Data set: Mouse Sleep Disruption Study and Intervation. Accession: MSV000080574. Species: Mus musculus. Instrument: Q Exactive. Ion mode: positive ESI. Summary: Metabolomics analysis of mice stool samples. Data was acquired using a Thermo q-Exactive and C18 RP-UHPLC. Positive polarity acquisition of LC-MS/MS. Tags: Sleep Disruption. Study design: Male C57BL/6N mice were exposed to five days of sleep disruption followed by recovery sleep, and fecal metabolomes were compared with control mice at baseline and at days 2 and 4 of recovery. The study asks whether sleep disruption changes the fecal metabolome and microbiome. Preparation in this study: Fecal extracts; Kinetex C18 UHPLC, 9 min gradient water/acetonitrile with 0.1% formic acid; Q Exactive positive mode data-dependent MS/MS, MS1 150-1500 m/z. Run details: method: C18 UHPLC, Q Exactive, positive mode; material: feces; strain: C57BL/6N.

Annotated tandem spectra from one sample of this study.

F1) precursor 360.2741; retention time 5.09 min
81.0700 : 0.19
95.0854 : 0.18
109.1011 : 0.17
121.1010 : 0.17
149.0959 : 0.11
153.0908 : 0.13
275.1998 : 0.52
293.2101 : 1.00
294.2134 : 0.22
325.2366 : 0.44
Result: Ion C19H38NO5+, likely [M+NH4]+ of C19H34O5; structure open.

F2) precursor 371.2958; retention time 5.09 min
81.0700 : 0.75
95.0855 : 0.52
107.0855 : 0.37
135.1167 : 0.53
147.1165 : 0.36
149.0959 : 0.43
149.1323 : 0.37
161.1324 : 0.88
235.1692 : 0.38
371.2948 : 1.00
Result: The ion is C25H39O2+. Class: Steroids and steroid derivatives.

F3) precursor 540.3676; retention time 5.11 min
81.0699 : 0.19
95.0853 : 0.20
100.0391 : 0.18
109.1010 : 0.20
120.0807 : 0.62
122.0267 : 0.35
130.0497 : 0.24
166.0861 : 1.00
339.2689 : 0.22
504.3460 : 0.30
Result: Ion C33H50NO5+, likely [M+H]+ of C33H49NO5; structure open. Class: Steroids and steroid derivatives.

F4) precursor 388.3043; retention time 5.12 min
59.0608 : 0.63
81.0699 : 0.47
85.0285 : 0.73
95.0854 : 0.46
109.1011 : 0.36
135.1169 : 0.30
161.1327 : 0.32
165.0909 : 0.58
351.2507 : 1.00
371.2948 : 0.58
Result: [M+H]+ of CAR 14:0;O, C21H41NO5 (rule-based lipid annotation). Only the carbons, unsaturation and extra oxygens of the chain are known.

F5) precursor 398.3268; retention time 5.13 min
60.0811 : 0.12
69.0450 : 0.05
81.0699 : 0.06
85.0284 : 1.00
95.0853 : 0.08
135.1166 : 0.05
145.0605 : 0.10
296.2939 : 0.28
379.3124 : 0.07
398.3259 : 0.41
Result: acylcarnitine; CAR 16:1; C23H43NO4; [M+H]+.

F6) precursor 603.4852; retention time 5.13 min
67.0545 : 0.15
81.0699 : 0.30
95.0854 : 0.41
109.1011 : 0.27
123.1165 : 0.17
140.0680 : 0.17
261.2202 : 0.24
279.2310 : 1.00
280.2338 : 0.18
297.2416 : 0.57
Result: Ion C34H67O8+, likely [M+H]+ of C34H66O8; structure open. Class: Fatty Acyls.

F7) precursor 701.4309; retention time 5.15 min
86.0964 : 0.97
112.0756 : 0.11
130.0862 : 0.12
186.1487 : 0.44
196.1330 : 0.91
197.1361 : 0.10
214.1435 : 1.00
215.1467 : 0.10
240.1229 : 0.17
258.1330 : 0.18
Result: Ion C34H61N4O11+, likely [M+NH4]+ of C34H57N3O11; structure open. Class: Peptidomimetics.
Ranked candidates for C34H57N3O11 [M+NH4]+: 6% CCC(C(=O)O)C1C(=O)OC(C(C)C)C(=O)N(C)C(C(C)C)C(=O)OC(C(C)C)C(=O)N(C)C(C(C)C)C(=O)OC(C(C)C)C(=O)N1C (in silico); 4% CC(C)C1OC(=O)C(C(C)C)N(C)C(=O)C(C(C)C)OC(=O)C(C(C)CC(=O)O)N(C)C(=O)C(C(C)C)OC(=O)C(C(C)C)N(C)C1=O (in silico); 3% CCC(C(=O)O)C1OC(=O)C(C(C)C)N(C)C(=O)C(C(C)C)OC(=O)C(C(C)C)N(C)C(=O)C(C(C)C)OC(=O)C(C(C)C)N(C)C1=O (in silico); 87% none of these

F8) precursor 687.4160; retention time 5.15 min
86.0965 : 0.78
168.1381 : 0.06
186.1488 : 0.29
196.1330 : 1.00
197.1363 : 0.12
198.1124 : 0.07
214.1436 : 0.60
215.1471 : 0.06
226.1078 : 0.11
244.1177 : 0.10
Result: Ion C33H59N4O11+, likely [M+NH4]+ of C33H55N3O11; structure open. Class: Peptidomimetics.
Ranked candidates for C33H55N3O11 [M+NH4]+: 20% CC(C)C1OC(=O)C(C(C)C)N(C)C(=O)C(C(C)C)OC(=O)C(C(C)C(=O)O)N(C)C(=O)C(C(C)C)OC(=O)C(C(C)C)N(C)C1=O (in silico); 3% CC(C)C1OC(=O)C(C(C)C)N(C)C(=O)C(C(C)C)OC(=O)C(C(C)C)N(C)C(=O)C(C(C)C(=O)O)OC(=O)C(C(C)C)N(C)C1=O (in silico); 77% none of these
